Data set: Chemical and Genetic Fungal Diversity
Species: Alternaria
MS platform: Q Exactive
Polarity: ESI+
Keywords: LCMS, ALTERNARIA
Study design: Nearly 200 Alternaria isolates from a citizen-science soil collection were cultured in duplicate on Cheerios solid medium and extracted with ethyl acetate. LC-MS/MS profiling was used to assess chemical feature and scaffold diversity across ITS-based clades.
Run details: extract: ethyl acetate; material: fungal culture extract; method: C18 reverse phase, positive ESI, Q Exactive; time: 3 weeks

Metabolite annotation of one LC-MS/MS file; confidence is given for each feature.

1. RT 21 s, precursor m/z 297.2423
m/z 57.0702[22](C4H9+) 67.0543[53](C5H7+) 69.0699[36](C5H9+) 71.0855[67](C5H11+) 79.0541[18](C6H7+) 81.0698[79](C6H9+) 83.0855[36](C6H11+) 93.0698[29](C7H9+) 95.0854[80](C7H11+) 97.1012[33](C7H13+) 99.0803[62](C6H11O+) 107.0854[35](C8H11+) 109.1010[48](C8H13+) 121.1010[35](C9H13+) 123.1167[31](C9H15+) 125.0961[21](C8H13O+) 135.1167[32](C10H15+) 137.1321[20](C10H17+) 139.0728[29] 147.1166[22](C11H15+) 261.2213[27](C18H29O+) 279.2316[100](C18H31O2+)
Ion formula C18H33O3+; adduct and structure open.

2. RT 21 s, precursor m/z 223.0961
m/z 58.0653[31] 91.0542[12](C7H7+) 92.0163[14] 111.0440[40](C6H7O2+) 113.9636[19] 119.0490[32](C8H7O+) 122.0269[24] 122.0543[18] 134.0270[13] 135.0440[19](C8H7O2+) 141.9586[15] 145.0646[16](C10H9O+) 149.0232[49](C8H5O3+) 149.0596[21](C9H9O2+) 159.9690[26] 177.0907[12](C11H13O2+) 178.1222[28] 181.0857[96](C10H13O3+) 182.0479[45] 200.9720[12] 205.0855[37](C12H13O3+) 223.0955[100](precursor)
Ion formula C12H15O4+; adduct and structure open.

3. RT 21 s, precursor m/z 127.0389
m/z 53.0389[3](C4H5+) 55.0545[3](C4H7+) 57.0337[2](C3H5O+) 67.0543[2] 69.0335[3](C4H5O+) 71.0491[5](C4H7O+) 81.0334[11](C5H5O+) 81.0698[7] 82.0650[7] 85.0283[2](C4H5O2+) 85.0508[12] 85.0647[2] 86.0599[9] 97.0284[2](C5H5O2+) 98.0600[2] 99.0440[14](C5H7O2+) 100.0756[3] 109.0283[8](C6H5O2+) 109.0647[3] 109.1012[2] 110.0600[2] 127.0390[100](precursor)
Ion formula C6H7O3+; adduct and structure open.
